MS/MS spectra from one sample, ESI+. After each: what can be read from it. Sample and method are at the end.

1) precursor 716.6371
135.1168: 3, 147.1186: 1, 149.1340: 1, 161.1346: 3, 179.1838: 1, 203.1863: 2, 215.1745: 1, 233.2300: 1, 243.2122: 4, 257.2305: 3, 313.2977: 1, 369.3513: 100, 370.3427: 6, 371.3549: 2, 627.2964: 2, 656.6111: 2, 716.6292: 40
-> [M+NH4]+ of CE 22:5, C49H78O2 (rule-based lipid annotation). Retention 10.6 min.

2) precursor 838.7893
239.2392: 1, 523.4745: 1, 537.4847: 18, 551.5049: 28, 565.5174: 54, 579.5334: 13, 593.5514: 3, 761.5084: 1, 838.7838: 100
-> Peaks explained: 593.5514 C38H73O4+, 579.5334 C37H71O4+, 565.5174 C36H69O4+, 551.5049 C35H67O4+. Lipid: TG 49:0 (C52H100O6, [M+NH4]+). Retention 10.6 min.

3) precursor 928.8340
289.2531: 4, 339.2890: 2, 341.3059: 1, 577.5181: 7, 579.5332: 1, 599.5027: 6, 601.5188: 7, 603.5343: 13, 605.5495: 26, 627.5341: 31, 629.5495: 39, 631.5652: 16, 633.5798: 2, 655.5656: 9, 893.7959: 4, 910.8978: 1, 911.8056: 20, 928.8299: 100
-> [M+NH4]+ of TG 56:4, C59H106O6 (rule-based lipid annotation). Sum composition; the individual chains are not resolved. Retention 10.7 min.

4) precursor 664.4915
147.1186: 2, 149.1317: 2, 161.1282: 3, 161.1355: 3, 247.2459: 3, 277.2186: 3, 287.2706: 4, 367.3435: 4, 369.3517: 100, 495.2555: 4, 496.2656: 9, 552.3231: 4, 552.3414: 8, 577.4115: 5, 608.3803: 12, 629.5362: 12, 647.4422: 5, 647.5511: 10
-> No confident match or formula. Retention 10.7 min.

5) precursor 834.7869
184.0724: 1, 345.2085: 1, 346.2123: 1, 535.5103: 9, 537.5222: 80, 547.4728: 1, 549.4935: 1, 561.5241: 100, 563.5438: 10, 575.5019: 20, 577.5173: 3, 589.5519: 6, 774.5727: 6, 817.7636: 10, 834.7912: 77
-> Assigned ions: 817.7636 C53H101O5+, 563.5438 C37H71O3+, 561.5241 C37H69O3+, 537.5222 C35H69O3+, 535.5103 C35H67O3+. Likely formula C53H100O5 ([M+NH4]+, ion C53H104NO5+). Likely class: Glycerolipids. Retention 10.7 min.

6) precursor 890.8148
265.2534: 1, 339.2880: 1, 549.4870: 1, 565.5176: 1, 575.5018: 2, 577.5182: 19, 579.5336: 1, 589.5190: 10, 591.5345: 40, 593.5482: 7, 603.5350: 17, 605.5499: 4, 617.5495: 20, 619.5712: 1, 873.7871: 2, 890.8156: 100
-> Fragments: 617.5495 C40H73O4+, 591.5345 C38H71O4+. Level 3: TG 53:2 | C56H104O6 | [M+NH4]+. Retention 10.7 min.

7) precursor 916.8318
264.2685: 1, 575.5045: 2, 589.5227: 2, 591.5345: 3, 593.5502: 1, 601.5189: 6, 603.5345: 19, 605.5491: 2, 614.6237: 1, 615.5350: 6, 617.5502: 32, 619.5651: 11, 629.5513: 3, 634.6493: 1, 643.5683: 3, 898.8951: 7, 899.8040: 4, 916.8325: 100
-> Peaks explained: 619.5651 C40H75O4+, 617.5502 C40H73O4+, 603.5345 C39H71O4+. triacylglycerol; TG 55:3; C58H106O6; [M+NH4]+. Retention 10.7 min.

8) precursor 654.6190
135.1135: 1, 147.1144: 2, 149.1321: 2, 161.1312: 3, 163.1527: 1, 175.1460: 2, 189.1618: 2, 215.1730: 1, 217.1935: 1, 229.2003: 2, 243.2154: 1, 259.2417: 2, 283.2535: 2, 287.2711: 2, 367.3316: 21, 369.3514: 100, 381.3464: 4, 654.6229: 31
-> [M+NH4]+ of CE 17:1, C44H76O2 (rule-based lipid annotation). Double-bond position and branching are not determined. Retention 10.8 min.

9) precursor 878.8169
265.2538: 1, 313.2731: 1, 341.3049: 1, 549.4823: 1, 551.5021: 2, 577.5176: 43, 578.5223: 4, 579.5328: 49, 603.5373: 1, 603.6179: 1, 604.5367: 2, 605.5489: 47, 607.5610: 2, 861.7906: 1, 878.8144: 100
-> Assigned ions: 605.5489 C39H73O4+, 579.5328 C37H71O4+, 577.5176 C37H69O4+, 551.5021 C35H67O4+. [M+NH4]+ of TG 52:1, C55H104O6 (rule-based lipid annotation). Sum composition; the individual chains are not resolved. Retention 10.8 min.

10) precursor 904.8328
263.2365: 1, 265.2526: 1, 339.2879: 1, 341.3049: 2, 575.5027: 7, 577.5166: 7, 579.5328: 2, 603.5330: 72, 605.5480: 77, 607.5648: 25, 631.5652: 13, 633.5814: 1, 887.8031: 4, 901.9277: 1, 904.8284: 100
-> Peaks explained: 607.5648 C39H75O4+, 605.5480 C39H73O4+, 603.5330 C39H71O4+. [M+NH4]+ of TG 54:2, C57H106O6 (rule-based lipid annotation). Retention 10.8 min.

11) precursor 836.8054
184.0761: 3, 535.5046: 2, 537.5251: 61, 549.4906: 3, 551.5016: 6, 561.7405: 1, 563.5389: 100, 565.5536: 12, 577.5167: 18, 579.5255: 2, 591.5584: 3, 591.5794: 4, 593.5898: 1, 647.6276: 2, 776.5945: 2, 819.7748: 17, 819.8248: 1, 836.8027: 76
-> Peaks explained: 565.5536 C37H73O3+, 563.5389 C37H71O3+, 551.5016 C35H67O4+, 537.5251 C35H69O3+. Ion formula probably C53H106NO5+. Retention 10.9 min.

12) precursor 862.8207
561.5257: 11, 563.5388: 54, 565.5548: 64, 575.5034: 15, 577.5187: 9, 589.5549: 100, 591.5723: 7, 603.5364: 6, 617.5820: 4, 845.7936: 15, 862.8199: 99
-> Fragment formulas: 589.5549 C39H73O3+, 565.5548 C37H73O3+, 563.5388 C37H71O3+. [M+NH4]+ of C55H104O5. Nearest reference: TG O-52:2; the fit is partial. Belongs to ether triacylglycerol. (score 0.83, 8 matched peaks). Retention 10.9 min.

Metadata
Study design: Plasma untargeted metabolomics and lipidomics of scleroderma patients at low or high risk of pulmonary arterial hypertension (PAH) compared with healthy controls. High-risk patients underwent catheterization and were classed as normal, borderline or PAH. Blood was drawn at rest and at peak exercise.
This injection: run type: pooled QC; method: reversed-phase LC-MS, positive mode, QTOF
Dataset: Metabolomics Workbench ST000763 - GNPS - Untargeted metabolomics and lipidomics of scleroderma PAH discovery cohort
